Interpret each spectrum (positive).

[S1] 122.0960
[53.0374 ... 79; 65.0381 ... 61 C5H5+ (loss of C3H7N); 66.0458 ... 66; 67.0400 ... 16; 77.0382 ... 95 C6H5+ (loss of C2H7N); 78.0445 ... 45; 79.0534 ... 100 C6H7+ (loss of C2H5N); 92.0491 ... 13 C6H6N+ (loss of C2H6); 106.0660 ... 11; 120.0811 ... 69]
Ion formula C8H12N+; adduct and structure open. Class: Pyridines and derivatives. It comes off at 15.9 min.

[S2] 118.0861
[58.0643 ... 100 C3H8N+ (loss of C2H4O2); 58.0797 ... 15; 59.0725 ... 35; 62.9266 ... 11]
Ion formula C5H12NO2+; adduct and structure open. Class: Carboxylic acids and derivatives. It comes off at 16.0 min.

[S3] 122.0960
[77.0370 ... 18; 79.0538 ... 29 C6H7+ (loss of C2H5N); 107.0723 ... 37 C7H9N+•; 112.1398 ... 3; 122.0954 ... 100 C8H12N+ (precursor)]
C8H12N+; most likely C8H11N as [M+H]+. No structure assigned. Class: Benzene and substituted derivatives. It comes off at 16.0 min.
Possible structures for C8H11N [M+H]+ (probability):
- 2,5-Xylidine, Cc1ccc(C)c(N)c1 0.34
- 3,5-Xylidine, Cc1cc(C)cc(N)c1 0.16
- 2,4-Dimethylaniline, Cc1ccc(N)c(C)c1 0.15
- 3,4-Dimethylaniline, Cc1ccc(N)cc1C 0.12
- something else 0.23

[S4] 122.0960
[41.0383 ... 100 C3H5+ (loss of C5H7N); 42.0336 ... 83 C2H4N+ (loss of C6H8); 42.0631 ... 5; 65.0373 ... 87; 65.0576 ... 6; 77.0384 ... 35 C6H5+ (loss of C2H7N); 79.0534 ... 39 C6H7+ (loss of C2H5N); 93.0567 ... 67 C6H7N+•; 106.0792 ... 3; 107.0743 ... 93; 107.1208 ... 4]
Ion formula C8H12N+; adduct and structure open. It comes off at 16.0 min.
Possible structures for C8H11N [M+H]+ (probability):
- 2,4,6-Trimethylpyridine, Cc1cc(C)nc(C)c1 0.07
- 2,6-Xylidine, Cc1cccc(C)c1N 0.06
- 2,3-Xylidine, Cc1cccc(N)c1C 0.04
- 2,5-Xylidine, Cc1ccc(C)c(N)c1 0.03
- 2,4-Dimethylaniline, Cc1ccc(N)c(C)c1 0.03
- something else 0.77

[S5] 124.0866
[41.0371 ... 12; 42.0329 ... 72 C2H4N+ (loss of C4H6N2); 42.0622 ... 2; 56.0503 ... 3; 58.0645 ... 4 C3H8N+ (loss of C3H2N2); 66.0335 ... 16 C4H4N+ (loss of C2H6N2); 72.0662 ... 7; 79.0534 ... 4; 80.0491 ... 9 C5H6N+ (loss of CH4N2); 83.0601 ... 87 C4H7N2+ (loss of C2H3N); 96.0805 ... 7; 106.0654 ... 8; 107.0605 ... 18 C6H7N2+ (loss of NH3); 124.0863 ... 100 C6H10N3+ (precursor)]
Ion formula C6H10N3+; adduct and structure open. It comes off at 15.8 min.

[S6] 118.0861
[57.0558 ... 4; 57.9914 ... 10; 58.0647 ... 100 C3H8N+ (loss of C2H4O2); 62.9284 ... 5; 116.0645 ... 8]
Ion formula C5H12NO2+; adduct and structure open. It comes off at 15.9 min.

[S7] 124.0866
[41.9172 ... 7; 42.0333 ... 100 C2H4N+ (loss of C4H6N2); 42.0673 ... 6; 51.0228 ... 57 C4H3+ (loss of C2H7N3); 51.0498 ... 5; 94.0652 ... 24; 108.0800 ... 40]
C6H10N3+; most likely C6H9N3 as [M+H]+. No structure assigned. It comes off at 15.9 min.
Possible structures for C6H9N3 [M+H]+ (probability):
- benzene-1,3,5-triamine, Nc1cc(N)cc(N)c1 0.20
- something else 0.80

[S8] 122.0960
[51.0221 ... 15 C4H3+ (loss of C4H9N); 52.0194 ... 6; 79.0536 ... 81 C6H7+ (loss of C2H5N); 79.0872 ... 4; 81.0665 ... 9; 94.0640 ... 16 C6H8N+ (loss of C2H4); 106.0633 ... 25; 122.0959 ... 100 C8H12N+ (precursor)]
C8H12N+; most likely C8H11N as [M+H]+. No structure assigned. It comes off at 15.9 min.
Possible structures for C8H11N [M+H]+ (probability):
- 5-Ethyl-2-methylpyridine, CCc1ccc(C)nc1 0.33
- 2-ethyl-6-methylpyridine, CCc1cccc(C)n1 0.07
- 2,4-Dimethylaniline, Cc1ccc(N)c(C)c1 0.05
- something else 0.55

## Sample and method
Sample origin: Aspergillus section Flavi
Mass spectrometer: Agilent Quadrupole Time-of-Flight LC/MS
Preparation in this study: Three-point inoculation on CYA, 7 days at 25 C in the dark; plugs extracted with isopropanol:ethyl acetate (1:3) with 1% formic acid, sonicated, dried, redissolved in methanol; Agilent QTOF LC-MS/MS, positive ESI.
Medium: Czapek yeast agar (CYA)
Extract: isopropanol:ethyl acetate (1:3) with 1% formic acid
Material: agar culture plugs
Time: 7 days
Study: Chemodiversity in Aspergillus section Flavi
